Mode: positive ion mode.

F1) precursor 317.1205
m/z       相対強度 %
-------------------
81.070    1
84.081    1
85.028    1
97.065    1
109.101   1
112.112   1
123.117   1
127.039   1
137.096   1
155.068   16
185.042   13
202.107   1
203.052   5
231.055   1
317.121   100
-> Ion C12H22NaO8+, likely [M+Na]+ of C12H22O8; structure open. RT 494 s.
Peaks: 317.121 precursor | 203.052 C6H12NaO6+ | 185.042 C6H10NaO5+ | 155.068 C6H12NaO3+ | 137.096 C9H13O+ | 127.039 C6H7O3+ | 123.117 C9H15+ | 109.101 C8H13+ | 97.065 C6H9O+ | 85.028 C4H5O2+ | 81.070 C6H9+

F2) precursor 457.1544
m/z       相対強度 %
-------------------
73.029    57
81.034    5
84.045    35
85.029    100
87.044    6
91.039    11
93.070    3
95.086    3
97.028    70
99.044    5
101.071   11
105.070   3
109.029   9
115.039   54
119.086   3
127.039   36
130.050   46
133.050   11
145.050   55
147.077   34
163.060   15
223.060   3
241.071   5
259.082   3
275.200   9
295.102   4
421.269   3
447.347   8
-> The ion is C17H29O14+. Class: Organooxygen compounds. RT 511 s.
Peaks: 241.071 C11H13O6+ | 163.060 C6H11O5+ | 145.050 C6H9O4+ | 133.050 C5H9O4+ | 127.039 C6H7O3+ | 115.039 C5H7O3+ | 109.029 C6H5O2+ | 99.044 C5H7O2+ | 97.028 C5H5O2+ | 91.039 C3H7O3+ | 87.044 C4H7O2+ | 85.029 C4H5O2+ | 81.034 C5H5O+ | 73.029 C3H5O2+

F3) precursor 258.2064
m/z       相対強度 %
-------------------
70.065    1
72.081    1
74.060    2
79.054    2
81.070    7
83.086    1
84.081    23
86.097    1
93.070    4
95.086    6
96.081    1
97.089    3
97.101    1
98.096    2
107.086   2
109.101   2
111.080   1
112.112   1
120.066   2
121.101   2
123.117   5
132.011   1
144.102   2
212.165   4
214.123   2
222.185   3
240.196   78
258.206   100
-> Ion C14H28NO3+, likely [M+H]+ of C14H27NO3; structure open. RT 478 s.
Peaks: 258.206 precursor | 240.196 C14H26NO2+ loss of H2O | 222.185 C14H24NO+ loss of 2 H2O | 212.165 C12H22NO2+ loss of C2H6O | 123.117 C9H15+ | 95.086 C7H11+ | 93.070 C7H9+ | 84.081 C5H10N+ | 81.070 C6H9+
Structure candidates for C14H27NO3 [M+H]+, most likely first: CC1NC(CCCCCCCC(=O)O)CCC1O: 18% | not listed: 82%

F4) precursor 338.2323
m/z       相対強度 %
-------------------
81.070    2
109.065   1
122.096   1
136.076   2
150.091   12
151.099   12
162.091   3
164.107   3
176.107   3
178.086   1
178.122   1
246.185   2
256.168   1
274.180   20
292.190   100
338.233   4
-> The ion is C19H32NO4+. RT 524 s.
Peaks: 338.233 precursor | 292.190 C17H26NO3+ loss of C2H6O | 274.180 C17H24NO2+ loss of C2H8O2 | 151.099 C9H13NO+• | 150.091 C9H12NO+

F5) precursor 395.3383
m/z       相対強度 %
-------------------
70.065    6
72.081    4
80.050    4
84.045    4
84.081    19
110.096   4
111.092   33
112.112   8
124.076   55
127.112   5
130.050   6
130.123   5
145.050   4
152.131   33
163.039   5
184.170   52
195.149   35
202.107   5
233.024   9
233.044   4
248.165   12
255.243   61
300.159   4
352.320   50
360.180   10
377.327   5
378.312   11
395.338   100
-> Ion C22H43N4O2+, likely [M+H]+ of C22H42N4O2; structure open. RT 482 s.
Peaks: 395.338 precursor | 378.312 C22H40N3O2+ loss of NH3 | 377.327 C22H41N4O+ loss of H2O | 255.243 C15H31N2O+ | 195.149 C11H19N2O+ | 184.170 C11H22NO+ | 130.123 C7H16NO+ | 127.112 C8H15O+ | 124.076 C7H10NO+ | 112.112 C7H14N+ | 111.092 C6H11N2+ | 110.096 C7H12N+ | 84.081 C5H10N+ | 84.045 C4H6NO+ | 80.050 C5H6N+ | 72.081 C4H10N+ | 70.065 C4H8N+

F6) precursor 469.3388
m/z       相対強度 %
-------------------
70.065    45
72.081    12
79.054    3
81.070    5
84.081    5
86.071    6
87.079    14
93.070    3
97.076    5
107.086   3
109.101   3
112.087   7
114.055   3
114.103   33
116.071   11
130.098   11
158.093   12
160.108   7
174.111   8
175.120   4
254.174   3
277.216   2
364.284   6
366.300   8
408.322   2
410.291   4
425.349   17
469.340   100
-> The ion is C24H45N4O5+. RT 527 s.
Peaks: 469.340 precursor | 425.349 C23H45N4O3+ loss of CO2 | 410.291 C23H40NO5+ loss of CH5N3 | 408.322 C23H42N3O3+ loss of CH3NO2 | 366.300 C22H40NO3+ | 364.284 C22H38NO3+ | 277.216 C18H29O2+ | 254.174 C14H24NO3+ | 175.120 C6H15N4O2+ | 160.108 C6H14N3O2+ | 158.093 C6H12N3O2+ | 130.098 C5H12N3O+ | 116.071 C5H10NO2+ | 114.103 C5H12N3+ | 114.055 C5H8NO2+ | 112.087 C5H10N3+ | 109.101 C8H13+ | 107.086 C8H11+ | 97.076 C5H9N2+ | 93.070 C7H9+ | 86.071 C3H8N3+ | 84.081 C5H10N+ | 81.070 C6H9+ | 79.054 C6H7+ | 72.081 C4H10N+ | 70.065 C4H8N+

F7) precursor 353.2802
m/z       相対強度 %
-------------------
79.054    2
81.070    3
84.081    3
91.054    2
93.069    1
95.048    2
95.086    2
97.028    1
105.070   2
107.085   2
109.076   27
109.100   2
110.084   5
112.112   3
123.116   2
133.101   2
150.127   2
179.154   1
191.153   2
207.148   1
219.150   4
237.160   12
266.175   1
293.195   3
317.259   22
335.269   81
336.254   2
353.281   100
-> The ion is C20H37N2O3+. RT 534 s.
Peaks: 353.281 precursor | 335.269 C20H35N2O2+ loss of H2O | 317.259 C20H33N2O+ loss of 2 H2O | 237.160 C13H21N2O2+ | 109.076 C6H9N2+ | 84.081 C5H10N+

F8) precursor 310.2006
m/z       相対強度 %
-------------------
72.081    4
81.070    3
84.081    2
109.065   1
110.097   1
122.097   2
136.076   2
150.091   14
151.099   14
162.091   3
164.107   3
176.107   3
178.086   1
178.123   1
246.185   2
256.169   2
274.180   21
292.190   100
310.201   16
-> Ion C17H28NO4+, likely [M+H]+ of C17H27NO4; structure open. RT 503 s.
Peaks: 310.201 precursor | 292.190 C17H26NO3+ loss of H2O | 274.180 C17H24NO2+ loss of 2 H2O | 151.099 C9H13NO+• | 150.091 C9H12NO+ | 72.081 C4H10N+

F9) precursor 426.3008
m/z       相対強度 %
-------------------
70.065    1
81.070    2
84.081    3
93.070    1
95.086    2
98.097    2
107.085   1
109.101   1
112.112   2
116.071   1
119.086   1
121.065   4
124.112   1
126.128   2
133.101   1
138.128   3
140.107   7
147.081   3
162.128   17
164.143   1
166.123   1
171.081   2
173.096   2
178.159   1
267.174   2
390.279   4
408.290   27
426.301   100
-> The ion is C27H40NO3+. RT 529 s.
Peaks: 426.301 precursor | 408.290 C27H38NO2+ loss of H2O | 390.279 C27H36NO+ loss of 2 H2O | 267.174 C19H23O+ | 173.096 C12H13O+ | 171.081 C12H11O+ | 166.123 C10H16NO+ | 164.143 C11H18N+ | 162.128 C11H16N+ | 147.081 C10H11O+ | 140.107 C8H14NO+ | 138.128 C9H16N+ | 126.128 C8H16N+ | 124.112 C8H14N+ | 121.065 C8H9O+ | 119.086 C9H11+ | 112.112 C7H14N+ | 107.085 C8H11+ | 98.097 C6H12N+ | 95.086 C7H11+ | 93.070 C7H9+ | 84.081 C5H10N+ | 81.070 C6H9+ | 70.065 C4H8N+

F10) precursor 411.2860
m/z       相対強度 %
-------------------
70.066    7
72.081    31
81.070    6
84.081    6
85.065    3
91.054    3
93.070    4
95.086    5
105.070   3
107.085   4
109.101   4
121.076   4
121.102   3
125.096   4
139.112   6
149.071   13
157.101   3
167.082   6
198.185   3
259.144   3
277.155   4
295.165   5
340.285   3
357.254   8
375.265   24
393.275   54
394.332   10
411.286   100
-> Best ion formula, uncertain: C22H39N2O5+. RT 532 s.
Peaks: 411.286 precursor | 393.275 C22H37N2O4+ loss of H2O | 375.265 C22H35N2O3+ loss of 2 H2O | 357.254 C22H33N2O2+ loss of 3 H2O | 340.285 C20H38NO3+ loss of C2HNO2 | 295.165 C15H23N2O4+ | 198.185 C12H24NO+ | 167.082 C8H11N2O2+ | 157.101 C12H13+ | 149.071 C8H9N2O+ | 139.112 C9H15O+ | 125.096 C8H13O+ | 121.102 C9H13+ | 121.076 C7H9N2+ | 109.101 C8H13+ | 107.085 C8H11+ | 105.070 C8H9+ | 95.086 C7H11+ | 93.070 C7H9+ | 91.054 C7H7+ | 85.065 C5H9O+ | 84.081 C5H10N+ | 81.070 C6H9+ | 72.081 C4H10N+ | 70.066 C4H8N+

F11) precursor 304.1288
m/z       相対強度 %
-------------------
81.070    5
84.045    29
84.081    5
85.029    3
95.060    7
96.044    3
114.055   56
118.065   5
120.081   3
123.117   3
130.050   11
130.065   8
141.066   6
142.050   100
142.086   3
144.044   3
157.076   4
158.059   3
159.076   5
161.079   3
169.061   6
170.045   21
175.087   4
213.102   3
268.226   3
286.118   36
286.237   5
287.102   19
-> Ion C15H18N3O4+, likely [M+H]+ of C15H17N3O4; structure open. Class: Carboxylic acids and derivatives. RT 480 s.
Peaks: 287.102 C15H15N2O4+ loss of NH3 | 286.118 C15H16N3O3+ loss of H2O | 175.087 C10H11N2O+ | 170.045 C7H8NO4+ | 169.061 C7H9N2O3+ | 159.076 C6H11N2O3+ | 157.076 C10H9N2+ | 142.050 C6H8NO3+ | 141.066 C6H9N2O2+ | 130.065 C9H8N+ | 130.050 C5H8NO3+ | 118.065 C8H8N+ | 114.055 C5H8NO2+ | 95.060 C5H7N2+ | 84.081 C5H10N+ | 84.045 C4H6NO+ | 81.070 C6H9+
Structure candidates for C15H17N3O4 [M+H]+, most likely first: NC(=O)CCC(NCC(=O)c1c[nH]c2ccccc12)C(=O)O (in silico): 22% | not listed: 78%

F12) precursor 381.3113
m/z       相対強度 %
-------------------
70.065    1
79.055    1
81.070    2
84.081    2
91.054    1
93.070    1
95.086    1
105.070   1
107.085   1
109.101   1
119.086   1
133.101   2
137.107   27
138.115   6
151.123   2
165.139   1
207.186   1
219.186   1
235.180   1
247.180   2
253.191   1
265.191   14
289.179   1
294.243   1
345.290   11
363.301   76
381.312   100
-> The ion is C22H41N2O3+. RT 543 s.
Peaks: 381.312 precursor | 363.301 C22H39N2O2+ loss of H2O | 345.290 C22H37N2O+ loss of 2 H2O | 265.191 C15H25N2O2+ | 137.107 C8H13N2+

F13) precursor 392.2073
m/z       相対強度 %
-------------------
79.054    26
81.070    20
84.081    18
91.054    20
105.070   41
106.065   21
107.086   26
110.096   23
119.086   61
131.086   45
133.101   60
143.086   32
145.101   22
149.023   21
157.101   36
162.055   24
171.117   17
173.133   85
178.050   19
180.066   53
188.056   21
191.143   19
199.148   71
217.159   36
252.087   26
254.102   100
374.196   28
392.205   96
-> Ion C21H30NO6+, likely [M+H]+ of C21H29NO6; structure open. RT 535 s.
Peaks: 392.205 precursor | 374.196 C21H28NO5+ loss of H2O | 254.102 C12H16NO5+ | 252.087 C12H14NO5+ | 217.159 C15H21O+ | 199.148 C15H19+ | 191.143 C13H19O+ | 188.056 C7H10NO5+ | 180.066 C9H10NO3+ | 178.050 C9H8NO3+ | 173.133 C13H17+ | 171.117 C13H15+ | 162.055 C9H8NO2+ | 157.101 C12H13+ | 149.023 C8H5O3+ | 145.101 C11H13+ | 143.086 C11H11+ | 133.101 C10H13+ | 131.086 C10H11+ | 119.086 C9H11+ | 110.096 C7H12N+ | 107.086 C8H11+ | 106.065 C7H8N+ | 105.070 C8H9+ | 91.054 C7H7+ | 84.081 C5H10N+ | 81.070 C6H9+ | 79.054 C6H7+

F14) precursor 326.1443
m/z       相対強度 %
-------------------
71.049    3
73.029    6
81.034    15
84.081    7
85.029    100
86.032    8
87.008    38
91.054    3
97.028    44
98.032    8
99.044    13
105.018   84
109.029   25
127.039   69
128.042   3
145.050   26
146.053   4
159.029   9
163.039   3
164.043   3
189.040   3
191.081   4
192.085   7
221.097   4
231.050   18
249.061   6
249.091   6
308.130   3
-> Ion C12H24NO9+, likely [M+NH4]+ of C12H20O9; structure open. Class: Organooxygen compounds. RT 495 s.
Peaks: 249.061 C9H13O8+ loss of C3H11NO | 231.050 C9H11O7+ loss of C3H13NO2 | 159.029 C6H7O5+ | 145.050 C6H9O4+ | 127.039 C6H7O3+ | 109.029 C6H5O2+ | 105.018 C3H5O4+ | 99.044 C5H7O2+ | 97.028 C5H5O2+ | 87.008 C3H3O3+ | 85.029 C4H5O2+ | 81.034 C5H5O+ | 73.029 C3H5O2+
Structure candidates for C12H20O9 [M+NH4]+, most likely first: CC(C)OC1OC(COC(=O)CC(=O)O)C(O)C(O)C1O (in silico): 15% | CCCOC1OC(COC(=O)CC(=O)O)C(O)C(O)C1O (in silico): 7% | not listed: 78%

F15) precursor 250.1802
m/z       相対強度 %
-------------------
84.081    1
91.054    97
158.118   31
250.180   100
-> The ion is C15H24NO2+. RT 468 s.
Peaks: 250.180 precursor | 158.118 C8H16NO2+ loss of C7H8 | 91.054 C7H7+

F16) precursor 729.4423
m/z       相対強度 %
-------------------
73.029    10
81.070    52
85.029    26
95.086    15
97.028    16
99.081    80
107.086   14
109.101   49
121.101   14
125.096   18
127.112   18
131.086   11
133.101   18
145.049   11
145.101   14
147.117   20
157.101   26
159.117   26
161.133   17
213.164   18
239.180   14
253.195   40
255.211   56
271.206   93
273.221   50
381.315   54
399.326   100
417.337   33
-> The ion is C38H65O13+. RT 520 s.
Peaks: 417.337 C27H45O3+ | 399.326 C27H43O2+ | 381.315 C27H41O+ | 273.221 C19H29O+ | 271.206 C19H27O+ | 255.211 C19H27+ | 253.195 C19H25+ | 239.180 C18H23+ | 213.164 C16H21+ | 161.133 C12H17+ | 159.117 C12H15+ | 157.101 C12H13+ | 147.117 C11H15+ | 145.101 C11H13+ | 145.049 C6H9O4+ | 133.101 C10H13+ | 131.086 C10H11+ | 127.112 C8H15O+ | 125.096 C8H13O+ | 121.101 C9H13+ | 109.101 C8H13+ | 107.086 C8H11+ | 99.081 C6H11O+ | 97.028 C5H5O2+ | 95.086 C7H11+ | 85.029 C4H5O2+ | 81.070 C6H9+ | 73.029 C3H5O2+

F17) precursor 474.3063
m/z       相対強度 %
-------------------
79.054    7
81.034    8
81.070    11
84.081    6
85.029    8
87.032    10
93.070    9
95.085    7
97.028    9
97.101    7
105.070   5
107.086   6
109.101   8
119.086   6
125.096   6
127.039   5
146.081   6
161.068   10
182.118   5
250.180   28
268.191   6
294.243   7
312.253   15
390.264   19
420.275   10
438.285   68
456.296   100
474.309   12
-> The ion is C24H44NO8+. RT 531 s.
Peaks: 474.309 precursor | 456.296 C24H42NO7+ loss of H2O | 438.285 C24H40NO6+ loss of 2 H2O | 420.275 C24H38NO5+ loss of 3 H2O | 390.264 C23H36NO4+ loss of CH8O4 | 312.253 C18H34NO3+ | 294.243 C18H32NO2+ | 268.191 C15H26NO3+ | 250.180 C15H24NO2+ | 182.118 C10H16NO2+ | 146.081 C6H12NO3+ | 127.039 C6H7O3+ | 125.096 C8H13O+ | 119.086 C9H11+ | 109.101 C8H13+ | 107.086 C8H11+ | 105.070 C8H9+ | 97.101 C7H13+ | 97.028 C5H5O2+ | 95.085 C7H11+ | 93.070 C7H9+ | 85.029 C4H5O2+ | 84.081 C5H10N+ | 81.070 C6H9+ | 81.034 C5H5O+ | 79.054 C6H7+

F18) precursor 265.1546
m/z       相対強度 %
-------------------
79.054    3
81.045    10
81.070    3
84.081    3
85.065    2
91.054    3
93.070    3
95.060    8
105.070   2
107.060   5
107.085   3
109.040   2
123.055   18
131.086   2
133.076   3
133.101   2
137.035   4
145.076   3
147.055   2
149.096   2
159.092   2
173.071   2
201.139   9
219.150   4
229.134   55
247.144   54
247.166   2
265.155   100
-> The ion is C14H21N2O3+. RT 484 s.
Peaks: 265.155 precursor | 247.144 C14H19N2O2+ loss of H2O | 229.134 C14H17N2O+ loss of 2 H2O | 219.150 C13H19N2O+ loss of CH2O2 | 201.139 C13H17N2+ loss of CH2O2 + H2O | 145.076 C9H9N2+ | 137.035 C6H5N2O2+ | 133.076 C8H9N2+ | 131.086 C10H11+ | 123.055 C6H7N2O+ | 109.040 C5H5N2O+ | 107.085 C8H11+ | 107.060 C6H7N2+ | 95.060 C5H7N2+ | 93.070 C7H9+ | 91.054 C7H7+ | 84.081 C5H10N+ | 81.070 C6H9+ | 81.045 C4H5N2+ | 79.054 C6H7+

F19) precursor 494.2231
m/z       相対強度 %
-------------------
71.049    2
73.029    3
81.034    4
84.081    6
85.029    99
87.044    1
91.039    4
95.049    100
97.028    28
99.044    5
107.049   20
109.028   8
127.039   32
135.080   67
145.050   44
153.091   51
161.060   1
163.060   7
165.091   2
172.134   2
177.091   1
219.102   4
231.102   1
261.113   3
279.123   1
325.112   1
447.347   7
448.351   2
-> The ion is C21H36NO12+. RT 502 s.
Peaks: 219.102 C13H15O3+ | 163.060 C6H11O5+ | 153.091 C9H13O2+ | 145.050 C6H9O4+ | 135.080 C9H11O+ | 127.039 C6H7O3+ | 109.028 C6H5O2+ | 107.049 C7H7O+ | 99.044 C5H7O2+ | 97.028 C5H5O2+ | 95.049 C6H7O+ | 91.039 C3H7O3+ | 85.029 C4H5O2+ | 81.034 C5H5O+

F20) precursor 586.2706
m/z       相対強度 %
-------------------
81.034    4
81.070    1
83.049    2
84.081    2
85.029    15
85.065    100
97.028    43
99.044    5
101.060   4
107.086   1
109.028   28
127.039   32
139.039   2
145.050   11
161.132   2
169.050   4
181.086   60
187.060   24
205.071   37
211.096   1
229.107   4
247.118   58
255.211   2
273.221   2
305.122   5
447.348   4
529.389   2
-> Ion C24H44NO15+, likely [M+NH4]+ of C24H40O15; structure open. RT 526 s.
Peaks: 305.122 C13H21O8+ | 247.118 C11H19O6+ | 205.071 C8H13O6+ | 187.060 C8H11O5+ | 181.086 C10H13O3+ | 145.050 C6H9O4+ | 127.039 C6H7O3+ | 109.028 C6H5O2+ | 99.044 C5H7O2+ | 97.028 C5H5O2+ | 85.065 C5H9O+ | 85.029 C4H5O2+ | 81.034 C5H5O+

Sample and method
Species: Solanum lycopersicum
Mass spectrometer: Q Exactive
Sample: extract: methanol-water (1:1); time: 48h; material: Seedling; method: Scherzo column, positive ESI, Q Exactive
Project: Tomato Endophyte Positive Mode
MassIVE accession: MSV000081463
